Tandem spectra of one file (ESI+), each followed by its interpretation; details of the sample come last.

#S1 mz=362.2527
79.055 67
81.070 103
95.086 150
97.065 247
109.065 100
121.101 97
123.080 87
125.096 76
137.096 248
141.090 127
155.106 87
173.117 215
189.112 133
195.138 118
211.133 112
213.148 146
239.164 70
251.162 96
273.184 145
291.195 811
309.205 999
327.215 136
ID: C18H36NO6+; most likely C18H32O6 as [M+NH4]+. No structure assigned. RT = 8.2 min.
Annotated peaks: m/z 79.055 C6H7+; m/z 81.070 C6H9+; m/z 95.086 C7H11+; m/z 97.065 C6H9O+; m/z 109.065 C7H9O+; m/z 121.101 C9H13+; m/z 123.080 C8H11O+; m/z 125.096 C8H13O+; m/z 137.096 C9H13O+; m/z 141.090 C8H13O2+; m/z 155.106 C9H15O2+; m/z 173.117 C9H17O3+; m/z 189.112 C9H17O4+; m/z 195.138 C12H19O2+; m/z 213.148 C12H21O3+; m/z 273.184 C18H25O2+ loss of H11NO4; m/z 291.195 C18H27O3+ loss of H9NO3; m/z 309.205 C18H29O4+ loss of 2 H2O + NH3

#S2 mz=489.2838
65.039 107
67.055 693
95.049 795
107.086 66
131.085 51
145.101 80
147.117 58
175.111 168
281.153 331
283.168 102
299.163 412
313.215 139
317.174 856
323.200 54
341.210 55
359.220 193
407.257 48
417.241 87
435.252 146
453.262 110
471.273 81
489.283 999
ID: Ion formula C28H41O7+; adduct and structure open. RT = 8.2 min.
Annotated peaks: m/z 65.039 C5H5+; m/z 67.055 C5H7+; m/z 95.049 C6H7O+; m/z 107.086 C8H11+; m/z 131.085 C10H11+; m/z 145.101 C11H13+; m/z 147.117 C11H15+; m/z 175.111 C12H15O+; m/z 281.153 C19H21O2+; m/z 283.168 C19H23O2+; m/z 299.163 C19H23O3+; m/z 317.174 C19H25O4+; m/z 323.200 C22H27O2+; m/z 341.210 C22H29O3+; m/z 407.257 C27H35O3+ loss of CH6O4; m/z 417.241 C28H33O3+ loss of H8O4; m/z 435.252 C28H35O4+ loss of 3 H2O; m/z 471.273 C28H39O6+ loss of H2O; m/z 489.283 C28H41O7+ precursor

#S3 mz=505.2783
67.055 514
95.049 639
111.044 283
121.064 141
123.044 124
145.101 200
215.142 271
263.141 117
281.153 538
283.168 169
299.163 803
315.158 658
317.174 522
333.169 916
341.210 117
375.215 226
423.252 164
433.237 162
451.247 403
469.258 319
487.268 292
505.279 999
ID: C28H41O8+; most likely C28H40O8 as [M+H]+. No structure assigned. RT = 8.3 min.
Chance of each structure for C28H40O8 [M+H]+: 14% CC1=C(CO)C(=O)OC(C(C)C2CCC3C4CC5OC56C(O)C(O)C(O)C(=O)C6(C)C4CCC23C)C1 (in silico); 86% something else
Annotated peaks: m/z 67.055 C5H7+; m/z 95.049 C6H7O+; m/z 111.044 C6H7O2+; m/z 121.064 C8H9O+; m/z 123.044 C7H7O2+; m/z 145.101 C11H13+; m/z 215.142 C15H19O+; m/z 281.153 C19H21O2+; m/z 283.168 C19H23O2+; m/z 299.163 C19H23O3+; m/z 315.158 C19H23O4+; m/z 317.174 C19H25O4+; m/z 333.169 C19H25O5+; m/z 341.210 C22H29O3+; m/z 423.252 C27H35O4+ loss of CH6O4; m/z 433.237 C28H33O4+ loss of H8O4; m/z 451.247 C28H35O5+ loss of 3 H2O; m/z 469.258 C28H37O6+ loss of 2 H2O; m/z 487.268 C28H39O7+ loss of H2O; m/z 505.279 C28H41O8+ precursor

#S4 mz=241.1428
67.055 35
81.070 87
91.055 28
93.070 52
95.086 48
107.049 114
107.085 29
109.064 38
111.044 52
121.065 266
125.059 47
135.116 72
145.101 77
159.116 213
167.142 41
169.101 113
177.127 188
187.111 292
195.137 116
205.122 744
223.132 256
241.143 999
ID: C13H21O4+; most likely C13H20O4 as [M+H]+. No structure assigned. RT = 8.3 min.
Annotated peaks: m/z 67.055 C5H7+; m/z 81.070 C6H9+; m/z 93.070 C7H9+; m/z 95.086 C7H11+; m/z 107.049 C7H7O+; m/z 109.064 C7H9O+; m/z 111.044 C6H7O2+; m/z 121.065 C8H9O+; m/z 125.059 C7H9O2+; m/z 135.116 C10H15+; m/z 145.101 C11H13+ loss of C2H8O4; m/z 159.116 C12H15+ loss of CH6O4; m/z 167.142 C11H19O+ loss of C2H2O3; m/z 169.101 C13H13+ loss of H8O4; m/z 177.127 C12H17O+ loss of CH2O2 + H2O; m/z 187.111 C13H15O+ loss of 3 H2O; m/z 195.137 C12H19O2+ loss of CH2O2; m/z 205.122 C13H17O2+ loss of 2 H2O; m/z 223.132 C13H19O3+ loss of H2O; m/z 241.143 C13H21O4+ precursor

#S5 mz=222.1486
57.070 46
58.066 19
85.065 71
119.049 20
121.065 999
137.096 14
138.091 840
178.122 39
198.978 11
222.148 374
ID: Ion formula C13H20NO2+; adduct and structure open. Class: Phenols. RT = 8.4 min.
Annotated peaks: m/z 57.070 C4H9+; m/z 85.065 C5H9O+; m/z 121.065 C8H9O+; m/z 138.091 C8H12NO+ loss of C5H8O; m/z 222.148 C13H20NO2+ precursor

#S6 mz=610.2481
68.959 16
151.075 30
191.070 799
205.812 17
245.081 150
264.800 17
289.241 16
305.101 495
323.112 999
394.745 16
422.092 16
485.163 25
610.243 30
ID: C29H40NO13+; most likely C29H36O13 as [M+NH4]+. No structure assigned. RT = 8.4 min.
Chance of each structure for C29H36O13 [M+NH4]+: 14% COc1ccc(C=CC(=O)OCC2(O)COC(OCC3OC(OCc4ccccc4)C(O)C(O)C3O)C2O)cc1OC (in silico); 86% something else
Annotated peaks: m/z 191.070 C11H11O3+; m/z 245.081 C14H13O4+; m/z 305.101 C16H17O6+; m/z 323.112 C16H19O7+; m/z 610.243 C29H40NO13+ precursor

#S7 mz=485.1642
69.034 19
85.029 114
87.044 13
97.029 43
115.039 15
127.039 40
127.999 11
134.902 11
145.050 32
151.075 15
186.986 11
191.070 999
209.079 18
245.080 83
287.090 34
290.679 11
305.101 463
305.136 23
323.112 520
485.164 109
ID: Ion formula C22H29O12+; adduct and structure open. RT = 8.4 min.
Chance of each structure for C22H30O13 [M+H-H2O]+: 26% COc1ccc(C=CC(=O)OCC2(O)COC(OCC3OC(O)C(O)C(O)C3O)C2O)cc1OC; 74% something else
Annotated peaks: m/z 85.029 C4H5O2+; m/z 97.029 C5H5O2+; m/z 127.039 C6H7O3+; m/z 191.070 C11H11O3+; m/z 245.080 C14H13O4+; m/z 305.101 C16H17O6+; m/z 323.112 C16H19O7+; m/z 485.164 C22H29O12+ precursor

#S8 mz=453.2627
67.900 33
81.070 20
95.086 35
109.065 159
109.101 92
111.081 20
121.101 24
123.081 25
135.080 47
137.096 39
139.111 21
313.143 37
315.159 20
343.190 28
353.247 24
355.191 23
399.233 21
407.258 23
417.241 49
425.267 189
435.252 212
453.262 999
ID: Ion formula C28H37O5+; adduct and structure open. RT = 8.5 min.
Annotated peaks: m/z 81.070 C6H9+; m/z 95.086 C7H11+; m/z 109.065 C7H9O+; m/z 109.101 C8H13+; m/z 111.081 C7H11O+; m/z 121.101 C9H13+; m/z 123.081 C8H11O+; m/z 135.080 C9H11O+; m/z 137.096 C9H13O+; m/z 139.111 C9H15O+; m/z 313.143 C19H21O4+; m/z 315.159 C19H23O4+; m/z 343.190 C21H27O4+; m/z 353.247 C24H33O2+; m/z 355.191 C22H27O4+ loss of C6H10O; m/z 407.258 C27H35O3+ loss of CH2O2; m/z 417.241 C28H33O3+ loss of 2 H2O; m/z 425.267 C27H37O4+ loss of CO; m/z 435.252 C28H35O4+ loss of H2O; m/z 453.262 C28H37O5+ precursor

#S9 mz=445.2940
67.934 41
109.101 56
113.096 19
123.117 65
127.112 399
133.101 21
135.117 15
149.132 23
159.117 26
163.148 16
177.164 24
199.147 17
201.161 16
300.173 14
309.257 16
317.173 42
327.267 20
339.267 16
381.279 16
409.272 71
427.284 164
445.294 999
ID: Ion formula C27H41O5+; adduct and structure open. RT = 8.5 min.
Annotated peaks: m/z 109.101 C8H13+; m/z 113.096 C7H13O+; m/z 123.117 C9H15+; m/z 127.112 C8H15O+; m/z 133.101 C10H13+; m/z 149.132 C11H17+; m/z 159.117 C12H15+; m/z 163.148 C12H19+; m/z 177.164 C13H21+; m/z 309.257 C23H33+; m/z 381.279 C26H37O2+ loss of CH2O2 + H2O; m/z 427.284 C27H39O4+ loss of H2O; m/z 445.294 C27H41O5+ precursor

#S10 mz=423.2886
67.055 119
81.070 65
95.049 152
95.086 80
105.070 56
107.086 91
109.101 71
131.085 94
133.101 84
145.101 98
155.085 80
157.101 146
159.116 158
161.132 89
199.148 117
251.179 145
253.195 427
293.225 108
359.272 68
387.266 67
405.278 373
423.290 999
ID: Ion formula C28H39O3+; adduct and structure open. RT = 8.5 min.
Annotated peaks: m/z 67.055 C5H7+; m/z 81.070 C6H9+; m/z 95.049 C6H7O+; m/z 95.086 C7H11+; m/z 105.070 C8H9+; m/z 107.086 C8H11+; m/z 109.101 C8H13+; m/z 131.085 C10H11+; m/z 133.101 C10H13+; m/z 145.101 C11H13+; m/z 155.085 C12H11+; m/z 157.101 C12H13+; m/z 159.116 C12H15+; m/z 161.132 C12H17+; m/z 199.148 C15H19+; m/z 251.179 C19H23+; m/z 253.195 C19H25+; m/z 293.225 C22H29+; m/z 359.272 C27H35+ loss of CH2O2 + H2O; m/z 405.278 C28H37O2+ loss of H2O; m/z 423.290 C28H39O3+ precursor

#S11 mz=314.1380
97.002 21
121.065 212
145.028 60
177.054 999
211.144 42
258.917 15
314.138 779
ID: Ion formula C18H20NO4+; adduct and structure open. RT = 8.6 min.
Annotated peaks: m/z 121.065 C8H9O+; m/z 145.028 C9H5O2+; m/z 177.054 C10H9O3+; m/z 314.138 C18H20NO4+ precursor

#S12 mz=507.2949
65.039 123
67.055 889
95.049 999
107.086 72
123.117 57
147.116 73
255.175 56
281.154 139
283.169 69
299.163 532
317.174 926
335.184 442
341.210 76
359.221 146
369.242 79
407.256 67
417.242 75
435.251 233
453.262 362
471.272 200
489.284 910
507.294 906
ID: C28H43O8+; most likely C28H42O8 as [M+H]+. No structure assigned. RT = 8.7 min.
Annotated peaks: m/z 65.039 C5H5+; m/z 67.055 C5H7+; m/z 95.049 C6H7O+; m/z 107.086 C8H11+; m/z 123.117 C9H15+; m/z 147.116 C11H15+; m/z 255.175 C18H23O+; m/z 283.169 C19H23O2+; m/z 299.163 C19H23O3+; m/z 317.174 C19H25O4+; m/z 335.184 C19H27O5+; m/z 341.210 C22H29O3+; m/z 359.221 C22H31O4+; m/z 369.242 C24H33O3+; m/z 417.242 C28H33O3+ loss of H10O5; m/z 453.262 C28H37O5+ loss of 3 H2O; m/z 471.272 C28H39O6+ loss of 2 H2O; m/z 489.284 C28H41O7+ loss of H2O; m/z 507.294 C28H43O8+ precursor

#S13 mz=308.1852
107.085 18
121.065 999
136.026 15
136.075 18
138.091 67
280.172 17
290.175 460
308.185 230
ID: C17H26NO4+; most likely C17H25NO4 as [M+H]+. No structure assigned. RT = 8.7 min.
Chance of each structure for C17H25NO4 [M+H]+: 16% O=C(O)CCCCCCCC(=O)NCCc1ccc(O)cc1 (in silico); 84% something else
Annotated peaks: m/z 121.065 C8H9O+; m/z 138.091 C8H12NO+; m/z 290.175 C17H24NO3+ loss of H2O; m/z 308.185 C17H26NO4+ precursor

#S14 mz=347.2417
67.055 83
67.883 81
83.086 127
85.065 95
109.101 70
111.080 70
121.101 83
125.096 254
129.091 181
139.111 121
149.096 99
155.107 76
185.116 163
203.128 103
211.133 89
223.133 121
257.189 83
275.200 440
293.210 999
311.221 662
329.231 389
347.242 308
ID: C18H35O6+; most likely C18H34O6 as [M+H]+. No structure assigned. RT = 8.8 min.
Annotated peaks: m/z 67.055 C5H7+; m/z 83.086 C6H11+; m/z 85.065 C5H9O+; m/z 109.101 C8H13+; m/z 111.080 C7H11O+; m/z 121.101 C9H13+; m/z 125.096 C8H13O+; m/z 129.091 C7H13O2+; m/z 139.111 C9H15O+; m/z 149.096 C10H13O+; m/z 155.107 C9H15O2+; m/z 185.116 C10H17O3+; m/z 203.128 C10H19O4+; m/z 257.189 C18H25O+ loss of H10O5; m/z 275.200 C18H27O2+ loss of H8O4; m/z 293.210 C18H29O3+ loss of 3 H2O; m/z 311.221 C18H31O4+ loss of 2 H2O; m/z 329.231 C18H33O5+ loss of H2O; m/z 347.242 C18H35O6+ precursor

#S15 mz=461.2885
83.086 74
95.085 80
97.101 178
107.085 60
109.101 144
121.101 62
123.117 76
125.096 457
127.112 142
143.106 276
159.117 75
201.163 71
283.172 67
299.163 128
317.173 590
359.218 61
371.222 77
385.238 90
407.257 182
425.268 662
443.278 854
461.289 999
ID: Best ion formula, uncertain: C27H41O6+. RT = 8.8 min.
Annotated peaks: m/z 83.086 C6H11+; m/z 95.085 C7H11+; m/z 97.101 C7H13+; m/z 107.085 C8H11+; m/z 109.101 C8H13+; m/z 121.101 C9H13+; m/z 123.117 C9H15+; m/z 125.096 C8H13O+; m/z 127.112 C8H15O+; m/z 143.106 C8H15O2+; m/z 159.117 C12H15+; m/z 201.163 C15H21+; m/z 299.163 C19H23O3+; m/z 317.173 C19H25O4+; m/z 371.222 C23H31O4+ loss of C4H10O2; m/z 385.238 C24H33O4+ loss of C3H8O2; m/z 407.257 C27H35O3+ loss of 3 H2O; m/z 425.268 C27H37O4+ loss of 2 H2O; m/z 443.278 C27H39O5+ loss of H2O; m/z 461.289 C27H41O6+ precursor

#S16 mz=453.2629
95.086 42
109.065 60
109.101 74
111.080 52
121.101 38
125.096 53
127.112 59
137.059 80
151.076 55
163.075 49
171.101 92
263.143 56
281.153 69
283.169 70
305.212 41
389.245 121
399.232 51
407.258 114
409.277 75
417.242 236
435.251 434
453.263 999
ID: Ion formula C28H37O5+; adduct and structure open. Class: Steroids and steroid derivatives. RT = 8.9 min.
Annotated peaks: m/z 95.086 C7H11+; m/z 109.065 C7H9O+; m/z 109.101 C8H13+; m/z 111.080 C7H11O+; m/z 121.101 C9H13+; m/z 125.096 C8H13O+; m/z 127.112 C8H15O+; m/z 137.059 C8H9O2+; m/z 151.076 C9H11O2+; m/z 163.075 C10H11O2+; m/z 171.101 C9H15O3+; m/z 263.143 C19H19O+; m/z 281.153 C19H21O2+; m/z 283.169 C19H23O2+; m/z 399.232 C28H31O2+ loss of 3 H2O; m/z 407.258 C27H35O3+ loss of CH2O2; m/z 417.242 C28H33O3+ loss of 2 H2O; m/z 435.251 C28H35O4+ loss of H2O; m/z 453.263 C28H37O5+ precursor

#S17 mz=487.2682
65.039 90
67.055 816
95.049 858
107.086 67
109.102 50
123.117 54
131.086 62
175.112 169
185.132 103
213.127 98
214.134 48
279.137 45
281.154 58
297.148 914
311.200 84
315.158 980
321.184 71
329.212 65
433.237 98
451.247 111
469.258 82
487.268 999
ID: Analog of Dihydrowithaferin A (CC1=C(CO)C(=O)OC(C(C)C2CCC3C4CC5OC56C(O)CCC(=O)C6(C)C4CCC23C)C1); mass difference +13.9793, +O -H2. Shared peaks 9, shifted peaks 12. Likely C28H38O7, observed as [M+H]+. Probably CH2 oxidized to a carbonyl; the site is not known. The link is tentative. RT = 9.0 min.
Annotated peaks: m/z 65.039 C5H5+; m/z 67.055 C5H7+; m/z 95.049 C6H7O+; m/z 107.086 C8H11+; m/z 109.102 C8H13+; m/z 131.086 C10H11+; m/z 175.112 C12H15O+; m/z 279.137 C19H19O2+; m/z 297.148 C19H21O3+; m/z 311.200 C21H27O2+; m/z 315.158 C19H23O4+; m/z 321.184 C22H25O2+; m/z 433.237 C28H33O4+ loss of 3 H2O; m/z 451.247 C28H35O5+ loss of 2 H2O; m/z 487.268 C28H39O7+ precursor

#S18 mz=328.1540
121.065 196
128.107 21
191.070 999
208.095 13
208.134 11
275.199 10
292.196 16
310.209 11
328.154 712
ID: Ion formula C19H22NO4+; adduct and structure open. RT = 9.2 min.
Annotated peaks: m/z 121.065 C8H9O+; m/z 191.070 C11H11O3+; m/z 328.154 C19H22NO4+ precursor

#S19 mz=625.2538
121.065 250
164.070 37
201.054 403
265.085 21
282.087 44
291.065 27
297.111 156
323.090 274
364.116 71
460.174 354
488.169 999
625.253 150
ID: C36H37N2O8+; most likely C36H36N2O8 as [M+H]+. No structure assigned. RT = 9.2 min.
Chance of each structure for C36H36N2O8 [M+H]+: 10% Cannabisin D, COc1cc(C2c3cc(O)c(OC)cc3C=C(C(=O)NCCc3ccc(O)cc3)C2C(=O)NCCc2ccc(O)cc2)ccc1O; 9% Grossamide or its isomer, COc1cc(C2Oc3c(OC)cc(C=CC(=O)NCCc4ccc(O)cc4)cc3C2C(=O)NCCc2ccc(O)cc2)ccc1O; 5% Heliotropamide, COc1cc(C=C2C(=O)N(CCc3ccc(O)cc3)C(c3ccc(O)c(OC)c3)C2C(=O)NCCc2ccc(O)cc2)ccc1O; 5% COc1cc(C=C(C(=O)NCCc2ccc(O)cc2)C(=Cc2ccc(O)c(OC)c2)C(=O)NCCc2ccc(O)cc2)ccc1O; 5% COc1cc(C2c3cc(O)c(OC)cc3C(=CC(=O)NCCc3ccc(O)cc3)C2C(=O)NCCc2ccc(O)cc2)ccc1O; 66% something else
Annotated peaks: m/z 121.065 C8H9O+; m/z 201.054 C12H9O3+; m/z 297.111 C18H17O4+; m/z 323.090 C19H15O5+; m/z 460.174 C27H26NO6+; m/z 488.169 C28H26NO7+; m/z 625.253 C36H37N2O8+ precursor

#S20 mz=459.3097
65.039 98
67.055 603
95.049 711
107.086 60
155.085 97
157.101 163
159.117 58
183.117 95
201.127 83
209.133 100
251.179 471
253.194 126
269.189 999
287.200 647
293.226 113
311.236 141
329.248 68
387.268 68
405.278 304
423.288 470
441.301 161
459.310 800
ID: Ion formula C28H43O5+; adduct and structure open. Class: Steroids and steroid derivatives. RT = 9.3 min.
Annotated peaks: m/z 65.039 C5H5+; m/z 67.055 C5H7+; m/z 95.049 C6H7O+; m/z 107.086 C8H11+; m/z 155.085 C12H11+; m/z 157.101 C12H13+; m/z 159.117 C12H15+; m/z 183.117 C14H15+; m/z 201.127 C14H17O+; m/z 209.133 C16H17+; m/z 251.179 C19H23+; m/z 253.194 C19H25+; m/z 269.189 C19H25O+; m/z 287.200 C19H27O2+; m/z 293.226 C22H29+; m/z 311.236 C22H31O+; m/z 329.248 C22H33O2+; m/z 387.268 C28H35O+ loss of H8O4; m/z 405.278 C28H37O2+ loss of 3 H2O; m/z 423.288 C28H39O3+ loss of 2 H2O; m/z 441.301 C28H41O4+ loss of H2O; m/z 459.310 C28H43O5+ precursor

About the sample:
Organism: Solanum caavurana
Instrument: Q Exactive Plus
Preparation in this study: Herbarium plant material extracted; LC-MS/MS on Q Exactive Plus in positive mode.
Material: herbarium plant specimen
Method: positive mode, Q Exactive Plus
Data set: RFA Herbarium Solanum samples 2018
